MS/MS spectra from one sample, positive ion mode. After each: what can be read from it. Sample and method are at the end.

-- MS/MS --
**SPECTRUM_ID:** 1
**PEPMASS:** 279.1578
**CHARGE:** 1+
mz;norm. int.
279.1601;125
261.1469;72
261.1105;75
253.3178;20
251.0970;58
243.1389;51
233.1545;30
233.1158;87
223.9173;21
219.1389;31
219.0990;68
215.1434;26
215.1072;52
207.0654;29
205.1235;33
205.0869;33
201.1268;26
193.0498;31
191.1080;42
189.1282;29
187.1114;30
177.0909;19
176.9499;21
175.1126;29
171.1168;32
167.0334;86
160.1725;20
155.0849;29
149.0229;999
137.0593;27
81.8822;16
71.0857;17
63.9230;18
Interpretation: Fragments: 261.1469 C16H21O3+, 233.1158 C14H17O3+, 167.0334 C8H7O4+, 149.0229 C8H5O3+. Ion C16H23O4+, likely [M+H]+ of C16H22O4; structure open. RT 3 s.
Chance of each structure for C16H22O4 [M+H]+: Dibutyl phthalate, CCCCOC(=O)c1ccccc1C(=O)OCCCC (10%); MEHP, CCCCC(CC)COC(=O)c1ccccc1C(=O)O (4%); Diisobutyl phthalate, CC(C)COC(=O)c1ccccc1C(=O)OCC(C)C (4%); other (82%)

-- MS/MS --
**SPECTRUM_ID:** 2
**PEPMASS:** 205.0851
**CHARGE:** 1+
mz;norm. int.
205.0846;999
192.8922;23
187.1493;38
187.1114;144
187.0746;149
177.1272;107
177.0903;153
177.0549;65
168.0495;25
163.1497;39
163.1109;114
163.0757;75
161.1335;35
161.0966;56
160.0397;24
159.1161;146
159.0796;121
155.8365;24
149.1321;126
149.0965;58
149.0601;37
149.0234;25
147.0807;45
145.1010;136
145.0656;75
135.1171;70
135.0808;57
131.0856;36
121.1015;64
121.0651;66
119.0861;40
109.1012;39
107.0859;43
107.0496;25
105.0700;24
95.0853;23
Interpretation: Fragment formulas: 187.0746 C12H11O2+, 177.0903 C11H13O2+, 159.0796 C11H11O+. Composition C12H13O3+; not identified further. RT 9 s.

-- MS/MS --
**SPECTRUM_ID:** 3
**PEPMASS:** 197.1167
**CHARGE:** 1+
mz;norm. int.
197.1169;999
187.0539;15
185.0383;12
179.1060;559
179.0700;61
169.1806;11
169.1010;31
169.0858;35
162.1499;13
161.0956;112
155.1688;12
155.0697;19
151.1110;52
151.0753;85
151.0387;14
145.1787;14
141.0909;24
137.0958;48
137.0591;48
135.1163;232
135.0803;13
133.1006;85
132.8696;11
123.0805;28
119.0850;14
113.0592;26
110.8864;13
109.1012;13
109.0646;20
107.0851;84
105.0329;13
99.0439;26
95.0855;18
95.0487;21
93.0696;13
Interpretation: Fragment formulas: 179.1060 C11H15O2+, 161.0956 C11H13O+, 151.0753 C9H11O2+, 135.1163 C10H15+, 133.1006 C10H13+, 107.0851 C8H11+. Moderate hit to Loliolide, CC1(C)CC(O)CC2(C)OC(=O)C=C12; C11H16O3 as [M+H]+. The formula is firmer than the structure. (Benzofurans). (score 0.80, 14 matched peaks). RT 11 s.

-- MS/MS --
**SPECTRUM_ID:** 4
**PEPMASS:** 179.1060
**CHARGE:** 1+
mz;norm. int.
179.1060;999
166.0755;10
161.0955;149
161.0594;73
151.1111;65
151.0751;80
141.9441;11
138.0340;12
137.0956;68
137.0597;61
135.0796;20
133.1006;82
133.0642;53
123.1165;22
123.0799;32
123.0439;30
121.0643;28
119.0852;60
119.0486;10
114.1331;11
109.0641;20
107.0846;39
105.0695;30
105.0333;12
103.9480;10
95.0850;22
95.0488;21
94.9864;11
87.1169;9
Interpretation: Main product ions: 161.0955 C11H13O+, 151.1111 C10H15O+, 151.0751 C9H11O2+, 137.0956 C9H13O+, 137.0597 C8H9O2+, 133.1006 C10H13+. Composition C11H15O2+; not identified further. RT 13 s.

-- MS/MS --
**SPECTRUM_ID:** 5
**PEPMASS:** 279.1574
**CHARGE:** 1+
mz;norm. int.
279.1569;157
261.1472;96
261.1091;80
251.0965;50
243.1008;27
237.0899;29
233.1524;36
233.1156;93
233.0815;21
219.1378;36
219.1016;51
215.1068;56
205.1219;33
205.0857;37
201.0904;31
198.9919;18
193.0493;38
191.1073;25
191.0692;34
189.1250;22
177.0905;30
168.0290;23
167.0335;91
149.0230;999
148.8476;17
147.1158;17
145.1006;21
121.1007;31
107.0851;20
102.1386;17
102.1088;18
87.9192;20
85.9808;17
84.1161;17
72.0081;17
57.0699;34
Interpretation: Fragments: 261.1472 C16H21O3+, 233.1156 C14H17O3+, 149.0230 C8H5O3+. Ion C16H23O4+, likely [M+H]+ of C16H22O4; structure open. Class: Benzene and substituted derivatives. RT 15 s.
Chance of each structure for C16H22O4 [M+H]+: Dibutyl phthalate, CCCCOC(=O)c1ccccc1C(=O)OCCCC (10%); MEHP, CCCCC(CC)COC(=O)c1ccccc1C(=O)O (4%); Diisobutyl phthalate, CC(C)COC(=O)c1ccccc1C(=O)OCC(C)C (4%); other (82%)

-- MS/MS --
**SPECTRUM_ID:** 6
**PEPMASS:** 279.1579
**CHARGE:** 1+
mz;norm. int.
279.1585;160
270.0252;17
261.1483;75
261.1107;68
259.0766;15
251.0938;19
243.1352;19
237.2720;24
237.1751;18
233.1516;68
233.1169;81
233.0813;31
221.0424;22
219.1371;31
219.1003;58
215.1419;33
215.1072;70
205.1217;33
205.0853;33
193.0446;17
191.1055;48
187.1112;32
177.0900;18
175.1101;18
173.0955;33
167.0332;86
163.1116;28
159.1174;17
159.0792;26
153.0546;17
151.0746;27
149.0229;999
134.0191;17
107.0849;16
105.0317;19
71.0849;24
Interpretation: Composition C16H23O4+; not identified further. Class: Benzene and substituted derivatives. RT 16 s.

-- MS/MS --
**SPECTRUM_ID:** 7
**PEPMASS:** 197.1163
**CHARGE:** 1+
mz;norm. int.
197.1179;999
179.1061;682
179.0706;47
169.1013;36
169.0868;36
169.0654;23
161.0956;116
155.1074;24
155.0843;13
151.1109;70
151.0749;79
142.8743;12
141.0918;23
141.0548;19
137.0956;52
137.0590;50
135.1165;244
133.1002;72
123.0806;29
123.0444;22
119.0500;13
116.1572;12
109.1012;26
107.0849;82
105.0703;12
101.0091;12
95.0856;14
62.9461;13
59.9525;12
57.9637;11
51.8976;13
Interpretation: Peaks explained: 179.1061 C11H15O2+, 161.0956 C11H13O+, 135.1165 C10H15+, 107.0849 C8H11+. Tentative: Loliolide (C11H16O3, [M+H]+), C1=C2C(C)(C)CC(O)CC2(C)OC1=O, or a close isomer. Compound class: Benzofurans. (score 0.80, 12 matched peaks). RT 22 s.

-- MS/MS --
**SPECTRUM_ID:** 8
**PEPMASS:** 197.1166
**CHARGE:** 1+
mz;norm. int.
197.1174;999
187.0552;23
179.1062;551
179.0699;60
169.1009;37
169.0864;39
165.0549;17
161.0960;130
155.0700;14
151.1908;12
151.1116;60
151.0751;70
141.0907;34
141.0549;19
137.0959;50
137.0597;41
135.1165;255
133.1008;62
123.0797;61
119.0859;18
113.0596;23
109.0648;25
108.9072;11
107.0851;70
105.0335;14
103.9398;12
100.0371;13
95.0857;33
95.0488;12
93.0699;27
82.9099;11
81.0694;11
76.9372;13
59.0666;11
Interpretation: Neutral losses: H2O (water) to 179.1062, H4O2 (two waters) to 161.0960. Tentative: Loliolide (C11H16O3, [M+H]+), CC1(C)CC(O)CC2(C)OC(=O)C=C12, or a close isomer. Class: Organoheterocyclic compounds > Benzofurans. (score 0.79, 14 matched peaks). RT 25 s.

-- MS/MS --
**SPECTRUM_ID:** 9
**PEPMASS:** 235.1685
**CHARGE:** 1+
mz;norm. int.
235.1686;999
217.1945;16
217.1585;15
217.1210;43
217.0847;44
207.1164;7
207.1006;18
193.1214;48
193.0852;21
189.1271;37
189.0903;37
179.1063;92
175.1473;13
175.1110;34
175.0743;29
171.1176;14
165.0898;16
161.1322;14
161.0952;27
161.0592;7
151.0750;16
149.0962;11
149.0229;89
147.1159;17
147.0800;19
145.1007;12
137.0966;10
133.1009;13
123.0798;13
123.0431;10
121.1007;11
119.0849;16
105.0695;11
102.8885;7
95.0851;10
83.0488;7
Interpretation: Peaks explained: 193.1214 C12H17O2+, 189.1271 C13H17O+, 179.1063 C11H15O2+. Composition C15H23O2+; not identified further. RT 25 s.
Chance of each structure for C15H22O2 [M+H]+: Petasol, C=C(C)C1CC2(C)C(=CC1=O)CCC(O)C2C (12%); Acremeremophilane G, C=C(C)C1CC2(C)C(=CC1=O)CC(O)CC2C (3%); other (85%)

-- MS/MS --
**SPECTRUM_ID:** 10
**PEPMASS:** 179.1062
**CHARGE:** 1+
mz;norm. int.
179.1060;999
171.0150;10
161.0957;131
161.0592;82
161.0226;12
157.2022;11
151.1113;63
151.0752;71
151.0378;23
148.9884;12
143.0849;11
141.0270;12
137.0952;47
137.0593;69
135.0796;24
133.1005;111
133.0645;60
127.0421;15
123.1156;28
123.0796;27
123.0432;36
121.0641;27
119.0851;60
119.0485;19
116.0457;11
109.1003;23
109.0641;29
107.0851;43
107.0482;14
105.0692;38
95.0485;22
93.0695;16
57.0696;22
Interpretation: Assigned ions: 161.0957 C11H13O+, 151.1113 C10H15O+, 151.0752 C9H11O2+, 137.0593 C8H9O2+, 133.1005 C10H13+, 119.0851 C9H11+. Composition C11H15O2+; not identified further. RT 26 s.

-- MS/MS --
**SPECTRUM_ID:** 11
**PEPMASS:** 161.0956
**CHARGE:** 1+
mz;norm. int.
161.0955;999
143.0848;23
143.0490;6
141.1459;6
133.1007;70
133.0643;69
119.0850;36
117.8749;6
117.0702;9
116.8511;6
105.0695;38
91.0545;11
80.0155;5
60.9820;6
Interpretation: Fragment formulas: 133.1007 C10H13+, 133.0643 C9H9O+, 105.0695 C8H9+. Composition C11H13O+; not identified further. Possibly formed in the source. RT 27 s.

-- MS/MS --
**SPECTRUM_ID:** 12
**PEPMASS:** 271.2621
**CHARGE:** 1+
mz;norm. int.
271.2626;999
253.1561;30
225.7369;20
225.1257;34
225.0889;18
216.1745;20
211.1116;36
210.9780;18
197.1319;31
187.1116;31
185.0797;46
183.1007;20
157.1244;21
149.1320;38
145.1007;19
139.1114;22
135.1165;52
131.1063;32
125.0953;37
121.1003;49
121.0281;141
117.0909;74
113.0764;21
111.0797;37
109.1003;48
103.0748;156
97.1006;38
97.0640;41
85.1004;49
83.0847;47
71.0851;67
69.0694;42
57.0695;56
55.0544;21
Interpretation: Main product ions: 117.0909 C6H13O2+, 103.0748 C5H11O2+, 71.0851 C5H11+. Ion C17H35O2+, likely [M+H]+ of C17H34O2; structure open. RT 29 s.

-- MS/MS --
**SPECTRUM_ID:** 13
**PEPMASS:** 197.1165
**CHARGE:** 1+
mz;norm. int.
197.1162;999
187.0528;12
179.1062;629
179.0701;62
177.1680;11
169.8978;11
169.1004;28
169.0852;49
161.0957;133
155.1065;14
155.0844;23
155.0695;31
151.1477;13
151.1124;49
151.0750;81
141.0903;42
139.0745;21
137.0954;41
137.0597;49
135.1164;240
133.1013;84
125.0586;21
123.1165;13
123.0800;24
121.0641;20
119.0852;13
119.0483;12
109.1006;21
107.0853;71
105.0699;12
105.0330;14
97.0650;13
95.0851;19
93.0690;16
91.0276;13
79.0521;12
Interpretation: Assigned ions: 179.1062 C11H15O2+, 161.0957 C11H13O+, 135.1164 C10H15+, 133.1013 C10H13+. C11H16O3, [M+H]+: Loliolide or an isomer (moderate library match). CC1(C)CC(O)CC2(C)OC(=O)C=C12. Compound class: Organoheterocyclic compounds > Benzofurans. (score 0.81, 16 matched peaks). RT 38 s.

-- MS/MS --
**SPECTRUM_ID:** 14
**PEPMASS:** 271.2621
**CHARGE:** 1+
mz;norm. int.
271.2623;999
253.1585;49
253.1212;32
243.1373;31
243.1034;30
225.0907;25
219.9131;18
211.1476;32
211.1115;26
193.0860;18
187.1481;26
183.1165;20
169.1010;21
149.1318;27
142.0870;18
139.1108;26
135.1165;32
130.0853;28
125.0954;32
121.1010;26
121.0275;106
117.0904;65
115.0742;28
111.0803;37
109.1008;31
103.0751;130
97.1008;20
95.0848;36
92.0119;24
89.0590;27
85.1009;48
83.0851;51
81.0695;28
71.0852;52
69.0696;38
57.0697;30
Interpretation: Fragment formulas: 117.0904 C6H13O2+, 103.0751 C5H11O2+. Ion C17H35O2+, likely [M+H]+ of C17H34O2; structure open. RT 40 s.

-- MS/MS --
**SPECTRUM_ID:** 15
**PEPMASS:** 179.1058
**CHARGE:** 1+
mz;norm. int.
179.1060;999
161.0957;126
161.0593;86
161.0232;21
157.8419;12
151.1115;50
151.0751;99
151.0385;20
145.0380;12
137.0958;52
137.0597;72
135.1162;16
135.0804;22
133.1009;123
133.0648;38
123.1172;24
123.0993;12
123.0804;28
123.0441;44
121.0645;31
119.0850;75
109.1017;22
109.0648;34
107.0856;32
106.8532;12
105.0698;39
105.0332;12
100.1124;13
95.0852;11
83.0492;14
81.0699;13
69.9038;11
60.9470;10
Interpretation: Peaks explained: 161.0957 C11H13O+, 133.1009 C10H13+. Composition C11H15O2+; not identified further. RT 40 s.

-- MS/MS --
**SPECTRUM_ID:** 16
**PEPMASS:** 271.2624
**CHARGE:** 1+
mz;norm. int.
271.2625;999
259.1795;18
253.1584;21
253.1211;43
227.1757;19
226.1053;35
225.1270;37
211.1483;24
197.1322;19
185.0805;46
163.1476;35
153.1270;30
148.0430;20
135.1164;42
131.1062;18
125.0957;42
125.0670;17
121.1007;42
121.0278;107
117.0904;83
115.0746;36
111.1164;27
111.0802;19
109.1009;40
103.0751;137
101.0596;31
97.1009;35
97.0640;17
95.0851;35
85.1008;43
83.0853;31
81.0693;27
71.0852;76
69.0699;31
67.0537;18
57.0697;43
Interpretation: Fragments: 121.1007 C9H13+, 117.0904 C6H13O2+, 103.0751 C5H11O2+, 85.1008 C6H13+, 71.0852 C5H11+, 57.0697 C4H9+. Ion C17H35O2+, likely [M+H]+ of C17H34O2; structure open. RT 43 s.

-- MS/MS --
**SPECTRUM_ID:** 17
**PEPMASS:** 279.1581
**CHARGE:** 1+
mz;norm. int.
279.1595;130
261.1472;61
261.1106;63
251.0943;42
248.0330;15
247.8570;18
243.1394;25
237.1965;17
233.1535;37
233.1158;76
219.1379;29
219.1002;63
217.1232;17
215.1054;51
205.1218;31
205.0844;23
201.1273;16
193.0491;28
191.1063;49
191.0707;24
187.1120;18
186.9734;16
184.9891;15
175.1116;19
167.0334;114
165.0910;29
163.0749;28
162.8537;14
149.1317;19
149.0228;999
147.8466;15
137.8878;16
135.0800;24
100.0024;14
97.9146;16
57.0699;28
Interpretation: Assigned ions: 167.0334 C8H7O4+, 149.0228 C8H5O3+. Composition C16H23O4+; not identified further. Class: Benzene and substituted derivatives. RT 44 s.

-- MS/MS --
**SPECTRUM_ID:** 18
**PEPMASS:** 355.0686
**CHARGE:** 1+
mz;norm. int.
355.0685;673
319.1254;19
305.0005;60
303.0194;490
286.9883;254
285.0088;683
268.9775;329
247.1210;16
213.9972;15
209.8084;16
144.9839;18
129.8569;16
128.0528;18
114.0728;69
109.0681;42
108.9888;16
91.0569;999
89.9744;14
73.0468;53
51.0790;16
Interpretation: Unknown. RT 45 s.

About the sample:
Instrument: LTQ Orbitrap Elite
Preparation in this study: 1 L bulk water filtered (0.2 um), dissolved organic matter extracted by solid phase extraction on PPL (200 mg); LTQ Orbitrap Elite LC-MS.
Run type: pooled QC
Project: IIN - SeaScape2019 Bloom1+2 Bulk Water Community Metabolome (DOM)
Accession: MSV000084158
